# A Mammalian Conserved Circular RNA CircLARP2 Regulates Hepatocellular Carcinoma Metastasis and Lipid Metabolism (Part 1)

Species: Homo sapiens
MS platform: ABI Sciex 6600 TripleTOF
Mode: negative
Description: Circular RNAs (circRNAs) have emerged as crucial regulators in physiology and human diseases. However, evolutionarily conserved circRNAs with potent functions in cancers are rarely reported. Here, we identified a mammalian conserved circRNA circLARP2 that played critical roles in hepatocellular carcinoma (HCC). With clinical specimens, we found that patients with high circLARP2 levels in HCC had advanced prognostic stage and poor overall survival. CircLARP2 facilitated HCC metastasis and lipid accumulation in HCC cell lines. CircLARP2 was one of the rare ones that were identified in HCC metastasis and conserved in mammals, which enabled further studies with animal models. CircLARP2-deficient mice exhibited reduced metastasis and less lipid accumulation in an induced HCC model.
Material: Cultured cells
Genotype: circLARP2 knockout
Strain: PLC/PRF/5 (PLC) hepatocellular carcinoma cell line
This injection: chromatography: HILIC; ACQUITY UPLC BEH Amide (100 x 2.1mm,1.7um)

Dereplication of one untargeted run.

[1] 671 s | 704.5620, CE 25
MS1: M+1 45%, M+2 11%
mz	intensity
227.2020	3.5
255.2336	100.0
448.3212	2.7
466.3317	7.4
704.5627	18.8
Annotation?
The ion is C39H79NO7P-. (p = 0.98).
Assigned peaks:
  704.5627 C39H79NO7P- (precursor)
  466.3317 C23H49NO6P-
  255.2336 C16H31O2-

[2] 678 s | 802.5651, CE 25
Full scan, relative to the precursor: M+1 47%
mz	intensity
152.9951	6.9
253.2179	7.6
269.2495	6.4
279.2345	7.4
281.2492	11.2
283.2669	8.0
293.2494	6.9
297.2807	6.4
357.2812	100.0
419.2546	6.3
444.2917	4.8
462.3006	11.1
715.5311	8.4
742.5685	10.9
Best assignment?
Ion C43H81NO10P-, likely [M-H]- of C43H82NO10P; structure open. Class: Glycerophospholipids. (p = 0.94).
Assigned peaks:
  715.5311 C40H76O8P- (C3H5NO2 lost)
  462.3006 C23H45NO6P-
  357.2812 C24H37O2-
  297.2807 C19H37O2-
  293.2494 C19H33O2-
  281.2492 C18H33O2-
  279.2345 C18H31O2-
  269.2495 C17H33O2-
  253.2179 C16H29O2-

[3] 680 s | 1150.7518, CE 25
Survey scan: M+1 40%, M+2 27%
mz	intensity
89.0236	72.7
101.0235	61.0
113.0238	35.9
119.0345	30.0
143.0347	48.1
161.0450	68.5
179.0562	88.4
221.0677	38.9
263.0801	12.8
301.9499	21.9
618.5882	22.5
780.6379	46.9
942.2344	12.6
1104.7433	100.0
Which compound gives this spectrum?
The ion is C59H108NO20-. Class: Sphingolipids. (p = 0.95).
Assigned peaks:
  1104.7433 C58H106NO18- (CH2O2 lost)
  780.6379 C46H86NO8-
  301.9499 CH4NO17-
  263.0801 C13H13NO5-•
  221.0677 C8H13O7-
  179.0562 C6H11O6-
  161.0450 C6H9O5-
  143.0347 C6H7O4-
  119.0345 C4H7O4-
  113.0238 C5H5O3-

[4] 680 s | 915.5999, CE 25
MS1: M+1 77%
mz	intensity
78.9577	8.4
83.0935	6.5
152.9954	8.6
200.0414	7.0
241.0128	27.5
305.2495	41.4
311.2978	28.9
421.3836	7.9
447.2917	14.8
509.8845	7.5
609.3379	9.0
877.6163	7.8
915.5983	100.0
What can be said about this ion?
phosphatidylinositol; PI 20:0_20:3; C49H89O13P; [M-H]-. Double-bond positions are not determined.
Assigned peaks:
  915.5983 C49H88O13P- (precursor)
  447.2917 C30H39O3-
  421.3836 C24H54O3P-
  305.2495 C20H33O2-
  241.0128 C6H10O8P-
  152.9954 C3H6O5P-

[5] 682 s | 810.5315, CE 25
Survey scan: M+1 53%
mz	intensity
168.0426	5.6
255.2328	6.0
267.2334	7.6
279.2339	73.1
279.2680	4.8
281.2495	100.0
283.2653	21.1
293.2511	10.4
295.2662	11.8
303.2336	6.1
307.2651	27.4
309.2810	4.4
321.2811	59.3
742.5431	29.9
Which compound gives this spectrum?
Ion C44H77NO10P-, likely [M+HCOO]- of C43H76NO8P; structure open. Class: Glycerophospholipids. (p = 0.95).
Assigned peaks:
  321.2811 C21H37O2-
  309.2810 C20H37O2-
  307.2651 C20H35O2-
  303.2336 C20H31O2-
  283.2653 C18H35O2-
  281.2495 C18H33O2-
  279.2339 C18H31O2-
  267.2334 C17H31O2-
  255.2328 C16H31O2-
  168.0426 C4H11NO4P-
